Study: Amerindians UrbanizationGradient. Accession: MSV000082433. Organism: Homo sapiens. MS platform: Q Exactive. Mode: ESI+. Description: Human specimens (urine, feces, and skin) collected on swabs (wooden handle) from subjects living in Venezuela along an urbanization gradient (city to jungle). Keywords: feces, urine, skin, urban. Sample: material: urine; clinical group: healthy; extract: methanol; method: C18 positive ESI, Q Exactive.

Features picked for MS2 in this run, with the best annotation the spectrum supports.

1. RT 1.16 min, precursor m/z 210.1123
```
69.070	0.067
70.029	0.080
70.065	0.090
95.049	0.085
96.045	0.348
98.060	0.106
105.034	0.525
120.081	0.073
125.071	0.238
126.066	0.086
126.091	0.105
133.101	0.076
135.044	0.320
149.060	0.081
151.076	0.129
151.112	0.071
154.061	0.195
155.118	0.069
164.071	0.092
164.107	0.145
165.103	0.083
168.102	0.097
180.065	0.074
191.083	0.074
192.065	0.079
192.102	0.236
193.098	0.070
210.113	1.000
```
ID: Ion formula C11H16NO3+; adduct and structure open.
Annotated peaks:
- 69.070 C5H9+ (loss of C6H7NO3)
- 70.029 C3H4NO+ (loss of C8H12O2)
- 70.065 C4H8N+ (loss of C7H8O3)
- 95.049 C6H7O+ (loss of C5H9NO2)
- 96.045 C5H6NO+ (loss of C6H10O2)
- 98.060 C5H8NO+ (loss of C6H8O2)
- 105.034 C7H5O+ (loss of C4H11NO2)
- 120.081 C8H10N+ (loss of C3H6O3)
- 126.091 C7H12NO+ (loss of C4H4O2)
- 133.101 C10H13+ (loss of CH3NO3)
- 135.044 C8H7O2+ (loss of C3H9NO)
- 149.060 C9H9O2+ (loss of C2H7NO)
- 151.076 C9H11O2+ (loss of C2H5NO)
- 151.112 C10H15O+ (loss of CHNO2)
- 164.071 C9H10NO2+ (loss of C2H6O)
- 164.107 C10H14NO+ (loss of CH2O2)
- 168.102 C9H14NO2+ (loss of C2H2O)
- 180.065 C9H10NO3+ (loss of C2H6)
- 192.102 C11H14NO2+ (loss of H2O)
- 210.113 C11H16NO3+ (precursor)

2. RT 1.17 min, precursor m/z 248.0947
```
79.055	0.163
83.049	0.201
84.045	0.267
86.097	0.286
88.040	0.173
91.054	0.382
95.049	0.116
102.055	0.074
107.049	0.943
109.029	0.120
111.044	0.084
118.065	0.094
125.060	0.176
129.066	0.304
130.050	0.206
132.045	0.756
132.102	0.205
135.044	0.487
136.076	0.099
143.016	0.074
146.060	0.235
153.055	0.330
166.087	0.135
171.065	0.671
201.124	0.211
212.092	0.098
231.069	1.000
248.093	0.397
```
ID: Ion formula C10H18NO4S+; adduct and structure open.
Annotated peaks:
- 79.055 C6H7+ (loss of C4H11NO4S)
- 83.049 C5H7O+ (loss of C5H11NO3S)
- 91.054 C7H7+ (loss of C3H11NO4S)
- 95.049 C6H7O+ (loss of C4H11NO3S)
- 107.049 C7H7O+ (loss of C3H11NO3S)
- 109.029 C6H5O2+ (loss of C4H13NO2S)
- 111.044 C6H7O2+ (loss of C4H11NO2S)
- 125.060 C7H9O2+ (loss of C3H9NO2S)
- 135.044 C8H7O2+ (loss of C2H11NO2S)
- 143.016 C6H7O2S+ (loss of C4H11NO2)
- 153.055 C8H9O3+ (loss of C2H9NOS)
- 166.087 C9H12NO2+ (loss of CH6O2S)
- 171.065 C8H11O4+ (loss of C2H7NS)
- 212.092 C10H14NO4+ (loss of H4S)
- 231.069 C10H15O4S+ (loss of NH3)
- 248.093 C10H18NO4S+ (precursor)

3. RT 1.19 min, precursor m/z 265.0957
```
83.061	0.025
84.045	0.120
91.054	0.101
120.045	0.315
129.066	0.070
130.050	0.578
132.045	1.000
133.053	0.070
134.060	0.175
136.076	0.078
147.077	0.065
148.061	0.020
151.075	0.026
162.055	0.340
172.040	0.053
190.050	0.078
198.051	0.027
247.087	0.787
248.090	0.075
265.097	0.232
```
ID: C16H13N2O2+; most likely C16H12N2O2 as [M+H]+. No structure assigned.
Possible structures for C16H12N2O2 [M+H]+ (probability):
- 2-(3-oxo-1,2-dihydroindol-2-yl)-1,2-dihydroindol-3-one, O=C1c2ccccc2NC1C1Nc2ccccc2C1=O, p=11%
- 1-(3-oxo-1,2-dihydroindol-2-yl)-2H-indol-3-one, O=C1CN(C2Nc3ccccc3C2=O)c2ccccc21, p=3%
- none of these, p=86%
Annotated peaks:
- 84.045 C4H6NO+ (loss of C12H7NO)
- 91.054 C7H7+ (loss of C9H6N2O2)
- 120.045 C7H6NO+ (loss of C9H7NO)
- 132.045 C8H6NO+ (loss of C8H7NO)
- 134.060 C8H8NO+ (loss of C8H5NO)
- 162.055 C9H8NO2+ (loss of C7H5N)
- 172.040 C10H6NO2+ (loss of C6H7N)
- 247.087 C16H11N2O+ (loss of H2O)
- 265.097 C16H13N2O2+ (precursor)

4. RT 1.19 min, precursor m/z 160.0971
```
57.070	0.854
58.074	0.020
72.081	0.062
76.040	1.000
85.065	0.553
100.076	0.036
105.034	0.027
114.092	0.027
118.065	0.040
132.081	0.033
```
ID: C7H14NO3+; most likely C7H13NO3 as [M+H]+. No structure assigned. Class: Carboxylic acids and derivatives.
Possible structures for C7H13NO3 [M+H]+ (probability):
- Gly-C5:0, CCCCC(=O)NCC(=O)O, p=18%
- Isovalerylglycine, CC(C)CC(=O)NCC(=O)O, p=8%
- none of these, p=74%
Annotated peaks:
- 57.070 C4H9+ (loss of C3H5NO3)
- 72.081 C4H10N+ (loss of C3H4O3)
- 76.040 C2H6NO2+ (loss of C5H8O)
- 85.065 C5H9O+ (loss of C2H5NO2)

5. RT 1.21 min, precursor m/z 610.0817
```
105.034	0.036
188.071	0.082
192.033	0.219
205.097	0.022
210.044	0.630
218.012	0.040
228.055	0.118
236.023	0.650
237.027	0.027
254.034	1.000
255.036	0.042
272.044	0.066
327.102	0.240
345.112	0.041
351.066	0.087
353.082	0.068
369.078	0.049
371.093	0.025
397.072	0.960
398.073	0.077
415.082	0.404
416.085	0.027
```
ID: Not annotated.

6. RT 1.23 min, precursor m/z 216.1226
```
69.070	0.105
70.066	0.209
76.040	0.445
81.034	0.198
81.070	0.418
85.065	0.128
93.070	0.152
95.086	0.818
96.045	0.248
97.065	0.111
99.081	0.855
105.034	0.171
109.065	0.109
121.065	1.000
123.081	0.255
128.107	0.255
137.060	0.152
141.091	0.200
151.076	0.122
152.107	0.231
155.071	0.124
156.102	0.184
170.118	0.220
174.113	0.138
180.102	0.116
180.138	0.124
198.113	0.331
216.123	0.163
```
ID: C10H18NO4+; most likely C10H17NO4 as [M+H]+. No structure assigned.
Annotated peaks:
- 69.070 C5H9+ (loss of C5H9NO4)
- 70.066 C4H8N+ (loss of C6H10O4)
- 76.040 C2H6NO2+ (loss of C8H12O2)
- 81.034 C5H5O+ (loss of C5H13NO3)
- 81.070 C6H9+ (loss of C4H9NO4)
- 85.065 C5H9O+ (loss of C5H9NO3)
- 93.070 C7H9+ (loss of C3H9NO4)
- 95.086 C7H11+ (loss of C3H7NO4)
- 96.045 C5H6NO+ (loss of C5H12O3)
- 97.065 C6H9O+ (loss of C4H9NO3)
- 99.081 C6H11O+ (loss of C4H7NO3)
- 105.034 C7H5O+ (loss of C3H13NO3)
- 109.065 C7H9O+ (loss of C3H9NO3)
- 121.065 C8H9O+ (loss of C2H9NO3)
- 123.081 C8H11O+ (loss of C2H7NO3)
- 128.107 C7H14NO+ (loss of C3H4O3)
- 137.060 C8H9O2+ (loss of C2H9NO2)
- 141.091 C8H13O2+ (loss of C2H5NO2)
- 151.076 C9H11O2+ (loss of CH7NO2)
- 152.107 C9H14NO+ (loss of CH2O2 + H2O)
- 155.071 C8H11O3+ (loss of C2H7NO)
- 156.102 C8H14NO2+ (loss of C2H4O2)
- 170.118 C9H16NO2+ (loss of CH2O2)
- 174.113 C8H16NO3+ (loss of C2H2O)
- 180.102 C10H14NO2+ (loss of 2 H2O)
- 198.113 C10H16NO3+ (loss of H2O)
- 216.123 C10H18NO4+ (precursor)

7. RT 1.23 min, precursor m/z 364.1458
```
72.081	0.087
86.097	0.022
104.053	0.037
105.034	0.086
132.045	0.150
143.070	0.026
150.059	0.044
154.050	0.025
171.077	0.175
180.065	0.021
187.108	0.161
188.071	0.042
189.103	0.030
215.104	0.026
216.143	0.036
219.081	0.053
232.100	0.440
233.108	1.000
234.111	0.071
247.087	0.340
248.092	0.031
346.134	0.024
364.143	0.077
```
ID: C24H18N3O+; most likely C24H17N3O as [M+H]+. No structure assigned. Class: Indoles and derivatives.
Annotated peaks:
- 105.034 C7H5O+
- 132.045 C8H6NO+
- 219.081 C16H11O+ (loss of C8H7N3)
- 232.100 C16H12N2+•
- 233.108 C16H13N2+ (loss of C8H5NO)
- 247.087 C16H11N2O+ (loss of C8H7N)
- 364.143 C24H18N3O+ (precursor)

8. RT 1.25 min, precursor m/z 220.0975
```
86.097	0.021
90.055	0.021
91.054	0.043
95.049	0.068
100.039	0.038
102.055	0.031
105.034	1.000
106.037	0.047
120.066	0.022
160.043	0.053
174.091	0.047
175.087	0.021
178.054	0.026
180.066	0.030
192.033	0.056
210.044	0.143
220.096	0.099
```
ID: Ion formula C12H14NO3+; adduct and structure open.
Annotated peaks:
- 91.054 C7H7+ (loss of C5H7NO3)
- 95.049 C6H7O+ (loss of C6H7NO2)
- 105.034 C7H5O+ (loss of C5H9NO2)
- 174.091 C11H12NO+ (loss of CH2O2)
- 220.096 C12H14NO3+ (precursor)

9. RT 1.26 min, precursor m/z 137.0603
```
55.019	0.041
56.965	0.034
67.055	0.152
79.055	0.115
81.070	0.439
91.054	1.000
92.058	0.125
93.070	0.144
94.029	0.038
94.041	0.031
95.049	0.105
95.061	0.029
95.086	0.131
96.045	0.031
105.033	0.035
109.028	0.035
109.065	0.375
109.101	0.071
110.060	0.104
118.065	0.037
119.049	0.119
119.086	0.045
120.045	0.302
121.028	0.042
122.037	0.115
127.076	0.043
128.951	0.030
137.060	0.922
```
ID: Ion formula C8H9O2+; adduct and structure open.
Annotated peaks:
- 55.019 C3H3O+ (loss of C5H6O)
- 67.055 C5H7+ (loss of C3H2O2)
- 79.055 C6H7+ (loss of C2H2O2)
- 81.070 C6H9+ (loss of C2O2)
- 91.054 C7H7+ (loss of CH2O2)
- 93.070 C7H9+ (loss of CO2)
- 95.049 C6H7O+ (loss of C2H2O)
- 109.065 C7H9O+ (loss of CO)
- 119.049 C8H7O+ (loss of H2O)
- 121.028 C7H5O2+ (loss of CH4)
- 122.037 C7H6O2+•
- 137.060 C8H9O2+ (precursor)

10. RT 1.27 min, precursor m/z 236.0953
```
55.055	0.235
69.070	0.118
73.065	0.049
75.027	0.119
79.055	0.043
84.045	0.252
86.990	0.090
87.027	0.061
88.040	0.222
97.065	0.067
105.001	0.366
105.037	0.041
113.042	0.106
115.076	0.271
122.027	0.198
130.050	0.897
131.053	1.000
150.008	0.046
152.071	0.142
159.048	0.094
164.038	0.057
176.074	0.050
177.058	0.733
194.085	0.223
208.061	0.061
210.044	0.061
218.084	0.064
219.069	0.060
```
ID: C9H18NO4S+; most likely C9H17NO4S as [M+H]+. No structure assigned. Class: Carboxylic acids and derivatives.
Possible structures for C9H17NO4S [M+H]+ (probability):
- 2-acetamido-3-(4-hydroxybutan-2-ylsulfanyl)propanoic acid, CC(=O)NC(CSC(C)CCO)C(=O)O, p=12%
- CC(=O)NC(CSCC(C)CO)C(=O)O, p=5%
- none of these, p=83%
Annotated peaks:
- 55.055 C4H7+ (loss of C5H11NO4S)
- 69.070 C5H9+ (loss of C4H9NO4S)
- 73.065 C4H9O+ (loss of C5H9NO3S)
- 75.027 C3H7S+ (loss of C6H11NO4)
- 79.055 C6H7+ (loss of C3H11NO4S)
- 84.045 C4H6NO+ (loss of C5H12O3S)
- 86.990 C3H3OS+ (loss of C6H15NO3)
- 87.027 C4H7S+ (loss of C5H11NO4)
- 88.040 C3H6NO2+ (loss of C6H12O2S)
- 97.065 C6H9O+ (loss of C3H9NO3S)
- 105.001 C3H5O2S+ (loss of C6H13NO2)
- 105.037 C4H9OS+ (loss of C5H9NO3)
- 113.042 C6H9S+ (loss of C3H9NO4)
- 115.076 C6H11O2+ (loss of C3H7NO2S)
- 122.027 C3H8NO2S+ (loss of C6H10O2)
- 130.050 C5H8NO3+ (loss of C4H10OS)
- 131.053 C6H11OS+ (loss of C3H7NO3)
- 152.071 C8H10NO2+ (loss of CH8O2S)
- 159.048 C7H11O2S+ (loss of C2H7NO2)
- 164.038 C5H10NO3S+ (loss of C4H8O)
- 176.074 C7H14NO2S+ (loss of C2H4O2)
- 177.058 C7H13O3S+ (loss of C2H5NO)
- 194.085 C7H16NO3S+ (loss of C2H2O)
- 218.084 C9H16NO3S+ (loss of H2O)
- 219.069 C9H15O4S+ (loss of NH3)

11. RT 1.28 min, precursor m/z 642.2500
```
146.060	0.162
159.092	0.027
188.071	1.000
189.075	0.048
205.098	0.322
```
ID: Not annotated.

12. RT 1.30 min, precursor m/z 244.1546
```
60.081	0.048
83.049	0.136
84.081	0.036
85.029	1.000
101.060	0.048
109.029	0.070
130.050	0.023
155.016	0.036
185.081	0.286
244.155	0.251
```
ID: Ion formula C12H22NO4+; adduct and structure open.
Annotated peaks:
- 60.081 C3H10N+ (loss of C9H12O4)
- 83.049 C5H7O+ (loss of C7H15NO3)
- 85.029 C4H5O2+ (loss of C8H17NO2)
- 101.060 C5H9O2+ (loss of C7H13NO2)
- 109.029 C6H5O2+ (loss of C6H17NO2)
- 185.081 C9H13O4+ (loss of C3H9N)
- 244.155 C12H22NO4+ (precursor)

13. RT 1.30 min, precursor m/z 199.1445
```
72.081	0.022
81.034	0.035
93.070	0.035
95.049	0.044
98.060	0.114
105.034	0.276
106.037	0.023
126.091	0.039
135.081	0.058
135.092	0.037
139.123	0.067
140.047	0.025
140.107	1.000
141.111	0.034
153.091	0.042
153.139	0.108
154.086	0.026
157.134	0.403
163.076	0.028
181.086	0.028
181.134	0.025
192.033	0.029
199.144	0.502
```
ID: Ion formula C10H19N2O2+; adduct and structure open.
Annotated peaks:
- 95.049 C6H7O+ (loss of C4H12N2O)
- 98.060 C5H8NO+ (loss of C5H11NO)
- 105.034 C7H5O+ (loss of C3H14N2O)
- 135.081 C9H11O+ (loss of CH8N2O)
- 139.123 C8H15N2+ (loss of C2H4O2)
- 140.107 C8H14NO+ (loss of C2H5NO)
- 153.091 C9H13O2+ (loss of CH6N2)
- 153.139 C9H17N2+ (loss of CH2O2)
- 157.134 C8H17N2O+ (loss of C2H2O)
- 199.144 C10H19N2O2+ (precursor)

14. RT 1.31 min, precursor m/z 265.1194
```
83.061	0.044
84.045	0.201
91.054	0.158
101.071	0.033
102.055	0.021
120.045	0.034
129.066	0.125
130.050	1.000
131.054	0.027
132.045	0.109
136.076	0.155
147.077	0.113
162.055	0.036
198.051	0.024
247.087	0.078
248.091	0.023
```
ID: Phenylacetylglutamine, C13H16N2O4, [M+H]+, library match (level 2). SMILES NC(=O)CCC(NC(=O)Cc1ccccc1)C(=O)O.
Annotated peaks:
- 83.061 C4H7N2+ (loss of C9H10O4)
- 84.045 C4H6NO+ (loss of C9H11NO3)
- 91.054 C7H7+ benzyl/tropylium
- 101.071 C4H9N2O+ (loss of C9H8O3)
- 102.055 C4H8NO2+ (loss of C9H9NO2)
- 129.066 C5H9N2O2+ (loss of C8H8O2)
- 130.050 C5H8NO3+ (piece *C(CCC(N)=O)C(=O)O)
- 136.076 C8H10NO+ (piece *NC(=O)Cc1ccccc1)
- 147.077 C5H11N2O3+ (piece *NC(CCC(N)=O)C(=O)O)

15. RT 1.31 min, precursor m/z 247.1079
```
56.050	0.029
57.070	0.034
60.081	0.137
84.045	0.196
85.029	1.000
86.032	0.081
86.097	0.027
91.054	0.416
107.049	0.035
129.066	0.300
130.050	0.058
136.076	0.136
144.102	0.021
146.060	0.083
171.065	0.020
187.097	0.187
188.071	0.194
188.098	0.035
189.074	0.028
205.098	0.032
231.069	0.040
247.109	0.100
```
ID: Ion formula C13H15N2O3+; adduct and structure open.
Possible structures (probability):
- Phenylacetylglutamine, NC(=O)CCC(NC(=O)Cc1ccccc1)C(=O)O as [M+H-H2O]+, p=30%
- Antineoplaston A10, O=C1CCC(NC(=O)Cc2ccccc2)C(=O)N1 as [M+H]+, p=30%
- O=C1CCC(NC(=O)C2=CC=CCC=C2)C(=O)N1 as [M+H]+, p=4%
- none of these, p=36%
Annotated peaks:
- 60.081 C3H10N+ (loss of C10H5NO3)
- 84.045 C4H6NO+ (loss of C9H9NO2)
- 85.029 C4H5O2+ (loss of C9H10N2O)
- 91.054 C7H7+ (loss of C6H8N2O3)
- 129.066 C5H9N2O2+ (loss of C8H6O)
- 130.050 C5H8NO3+ (loss of C8H7N)
- 136.076 C8H10NO+ (loss of C5H5NO2)
- 146.060 C9H8NO+ (loss of C4H7NO2)
- 188.071 C11H10NO2+ (loss of C2H5NO)
- 247.109 C13H15N2O3+ (precursor)

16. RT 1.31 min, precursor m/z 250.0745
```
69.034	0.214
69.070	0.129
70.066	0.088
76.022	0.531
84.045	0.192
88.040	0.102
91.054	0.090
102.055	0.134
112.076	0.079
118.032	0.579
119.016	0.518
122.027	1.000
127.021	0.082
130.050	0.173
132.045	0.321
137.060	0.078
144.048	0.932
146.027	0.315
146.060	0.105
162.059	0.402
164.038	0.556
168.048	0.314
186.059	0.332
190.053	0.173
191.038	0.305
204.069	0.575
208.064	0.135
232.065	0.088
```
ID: C9H16NO5S+; most likely C9H15NO5S as [M+H]+. No structure assigned. Class: Carboxylic acids and derivatives.
Possible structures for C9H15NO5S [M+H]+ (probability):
- 3-[(2R)-2-acetamido-2-carboxyethyl]sulfanylbutanoic acid, CC(=O)NC(CSC(C)CC(=O)O)C(=O)O, p=35%
- CC(=O)NC(CSCC(C)C(=O)O)C(=O)O, p=11%
- none of these, p=54%
Annotated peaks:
- 69.034 C4H5O+ (loss of C5H11NO4S)
- 69.070 C5H9+ (loss of C4H7NO5S)
- 70.066 C4H8N+ (loss of C5H8O5S)
- 76.022 C2H6NS+ (loss of C7H10O5)
- 84.045 C4H6NO+ (loss of C5H10O4S)
- 88.040 C3H6NO2+ (loss of C6H10O3S)
- 91.054 C7H7+ (loss of C2H9NO5S)
- 102.055 C4H8NO2+ (loss of C5H8O3S)
- 112.076 C6H10NO+ (loss of C3H6O4S)
- 118.032 C4H8NOS+ (loss of C5H8O4)
- 119.016 C4H7O2S+ (loss of C5H9NO3)
- 122.027 C3H8NO2S+ (loss of C6H8O3)
- 127.021 C6H7OS+ (loss of C3H9NO4)
- 130.050 C5H8NO3+ (loss of C4H8O2S)
- 132.045 C8H6NO+ (loss of CH10O4S)
- 137.060 C8H9O2+ (loss of CH7NO3S)
- 144.048 C6H10NOS+ (loss of C3H6O4)
- 146.027 C5H8NO2S+ (loss of C4H8O3)
- 146.060 C9H8NO+ (loss of H8O4S)
- 162.059 C6H12NO2S+ (loss of C3H4O3)
- 164.038 C5H10NO3S+ (loss of C4H6O2)
- 168.048 C8H10NOS+ (loss of CH6O4)
- 186.059 C8H12NO2S+ (loss of CH2O2 + H2O)
- 190.053 C7H12NO3S+ (loss of C2H4O2)
- 191.038 C7H11O4S+ (loss of C2H5NO)
- 204.069 C8H14NO3S+ (loss of CH2O2)
- 208.064 C7H14NO4S+ (loss of C2H2O)
- 232.065 C9H14NO4S+ (loss of H2O)

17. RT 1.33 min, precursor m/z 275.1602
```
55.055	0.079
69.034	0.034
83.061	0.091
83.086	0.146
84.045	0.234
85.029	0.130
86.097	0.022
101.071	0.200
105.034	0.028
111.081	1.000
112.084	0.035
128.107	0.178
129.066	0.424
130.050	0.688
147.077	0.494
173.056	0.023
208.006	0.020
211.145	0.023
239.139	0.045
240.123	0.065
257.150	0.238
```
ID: C12H23N2O5+; most likely C12H22N2O5 as [M+H]+. No structure assigned. Class: Carboxylic acids and derivatives.
Possible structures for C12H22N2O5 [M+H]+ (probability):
- N(2)-(3-hydroxy-3-methylhexanoyl)-glutamine, CCCC(C)(O)CC(=O)NC(CCC(N)=O)C(=O)O, p=30%
- 5-amino-2-(3-hydroxyheptanoylamino)-5-oxopentanoic acid, CCCCC(O)CC(=O)NC(CCC(N)=O)C(=O)O (in silico), p=3%
- none of these, p=67%
Annotated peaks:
- 55.055 C4H7+
- 83.061 C4H7N2+ (loss of C8H16O5)
- 83.086 C6H11+ (loss of C6H12N2O5)
- 84.045 C4H6NO+ (loss of C8H17NO4)
- 85.029 C4H5O2+ (loss of C8H18N2O3)
- 101.071 C4H9N2O+ (loss of C8H14O4)
- 111.081 C7H11O+ (loss of C5H12N2O4)
- 128.107 C7H14NO+ (loss of C5H9NO4)
- 129.066 C5H9N2O2+ (loss of C7H14O3)
- 130.050 C5H8NO3+ (loss of C7H15NO2)
- 147.077 C5H11N2O3+ (loss of C7H12O2)
- 239.139 C12H19N2O3+ (loss of 2 H2O)
- 240.123 C12H18NO4+ (loss of H2O + NH3)
- 257.150 C12H21N2O4+ (loss of H2O)

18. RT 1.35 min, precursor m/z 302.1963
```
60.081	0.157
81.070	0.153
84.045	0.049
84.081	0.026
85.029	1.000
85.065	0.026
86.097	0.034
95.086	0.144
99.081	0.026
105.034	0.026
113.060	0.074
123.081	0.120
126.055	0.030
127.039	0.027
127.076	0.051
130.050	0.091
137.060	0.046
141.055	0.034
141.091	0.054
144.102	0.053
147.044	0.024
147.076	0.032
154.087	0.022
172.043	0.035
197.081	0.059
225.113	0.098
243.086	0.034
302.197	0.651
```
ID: Level 3: CAR 8:1;O | C15H27NO5 | [M+H]+.
Annotated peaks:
- 60.081 C3H10N+
- 81.070 C6H9+
- 84.045 C4H6NO+
- 85.029 C4H5O2+
- 95.086 C7H11+
- 113.060 C6H9O2+ (loss of C9H19NO3)
- 123.081 C8H11O+ (loss of C7H17NO4)
- 127.076 C7H11O2+ (loss of C8H17NO3)
- 130.050 C5H8NO3+ (loss of C10H20O2)
- 137.060 C8H9O2+ (loss of C7H19NO3)
- 141.091 C8H13O2+ (loss of C7H15NO3)
- 144.102 C7H14NO2+ (loss of C8H14O3)
- 225.113 C12H17O4+ (loss of C3H11NO)
- 302.197 C15H28NO5+ (precursor)

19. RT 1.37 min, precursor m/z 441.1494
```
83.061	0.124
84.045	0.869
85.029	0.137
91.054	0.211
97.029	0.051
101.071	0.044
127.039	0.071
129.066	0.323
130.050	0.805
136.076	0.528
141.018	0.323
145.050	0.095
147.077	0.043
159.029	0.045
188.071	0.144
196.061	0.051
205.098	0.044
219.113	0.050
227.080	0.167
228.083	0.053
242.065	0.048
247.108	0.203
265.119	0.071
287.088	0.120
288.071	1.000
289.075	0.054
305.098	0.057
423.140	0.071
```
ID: C19H25N2O10+; most likely C19H24N2O10 as [M+H]+. No structure assigned. Class: Carboxylic acids and derivatives.
Possible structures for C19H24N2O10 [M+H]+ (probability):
- NC(=O)CCC(NC(=O)Cc1ccccc1)C(=O)OC1OC(C(=O)O)C(O)C(O)C1O (in silico), p=13%
- none of these, p=87%
Annotated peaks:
- 83.061 C4H7N2+
- 84.045 C4H6NO+
- 85.029 C4H5O2+
- 91.054 C7H7+
- 97.029 C5H5O2+
- 101.071 C4H9N2O+
- 127.039 C6H7O3+
- 129.066 C5H9N2O2+
- 130.050 C5H8NO3+
- 136.076 C8H10NO+
- 141.018 C6H5O4+
- 145.050 C6H9O4+
- 147.077 C5H11N2O3+
- 159.029 C6H7O5+
- 188.071 C11H10NO2+
- 196.061 C9H10NO4+
- 205.098 C11H13N2O2+
- 219.113 C12H15N2O2+
- 227.080 C10H13NO5+•
- 242.065 C10H12NO6+ (loss of C9H13NO4)
- 247.108 C13H15N2O3+ (loss of C6H10O7)
- 265.119 C13H17N2O4+ (loss of C6H8O6)
- 287.088 C11H15N2O7+ (loss of C8H10O3)
- 288.071 C11H14NO8+ (loss of C8H11NO2)
- 305.098 C11H17N2O8+ (loss of C8H8O2)
- 423.140 C19H23N2O9+ (loss of H2O)

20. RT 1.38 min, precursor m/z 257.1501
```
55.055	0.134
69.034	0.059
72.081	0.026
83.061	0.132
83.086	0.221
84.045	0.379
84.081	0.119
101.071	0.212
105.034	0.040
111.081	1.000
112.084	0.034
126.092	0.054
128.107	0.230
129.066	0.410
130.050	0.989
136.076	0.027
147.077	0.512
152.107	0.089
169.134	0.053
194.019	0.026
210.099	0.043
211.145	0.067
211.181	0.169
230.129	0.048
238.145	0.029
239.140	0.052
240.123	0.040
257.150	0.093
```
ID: Ion formula C12H21N2O4+; adduct and structure open. Class: Carboxylic acids and derivatives.
Annotated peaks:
- 55.055 C4H7+
- 69.034 C4H5O+ (loss of C8H16N2O3)
- 83.061 C4H7N2+ (loss of C8H14O4)
- 83.086 C6H11+ (loss of C6H10N2O4)
- 84.045 C4H6NO+ (loss of C8H15NO3)
- 84.081 C5H10N+ (loss of C7H11NO4)
- 101.071 C4H9N2O+ (loss of C8H12O3)
- 111.081 C7H11O+ (loss of C5H10N2O3)
- 126.092 C7H12NO+ (loss of C5H9NO3)
- 128.107 C7H14NO+ (loss of C5H7NO3)
- 129.066 C5H9N2O2+ (loss of C7H12O2)
- 130.050 C5H8NO3+ (loss of C7H13NO)
- 147.077 C5H11N2O3+ (loss of C7H10O)
- 152.107 C9H14NO+ (loss of C3H7NO3)
- 169.134 C9H17N2O+ (loss of C3H4O3)
- 211.145 C11H19N2O2+ (loss of CH2O2)
- 239.140 C12H19N2O3+ (loss of H2O)
- 240.123 C12H18NO4+ (loss of NH3)
- 257.150 C12H21N2O4+ (precursor)

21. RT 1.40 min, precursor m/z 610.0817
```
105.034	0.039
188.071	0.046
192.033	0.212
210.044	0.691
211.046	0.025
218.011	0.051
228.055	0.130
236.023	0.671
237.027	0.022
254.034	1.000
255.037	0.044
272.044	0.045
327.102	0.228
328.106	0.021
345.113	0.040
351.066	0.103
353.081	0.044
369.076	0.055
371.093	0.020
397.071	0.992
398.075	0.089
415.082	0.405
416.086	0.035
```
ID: Not annotated.

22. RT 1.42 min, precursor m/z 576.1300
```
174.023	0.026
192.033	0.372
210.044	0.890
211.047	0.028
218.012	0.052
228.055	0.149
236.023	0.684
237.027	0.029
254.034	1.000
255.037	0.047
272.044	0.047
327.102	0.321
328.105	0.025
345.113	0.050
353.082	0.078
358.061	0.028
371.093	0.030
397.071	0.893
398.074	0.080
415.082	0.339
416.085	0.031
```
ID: No confident match or formula.
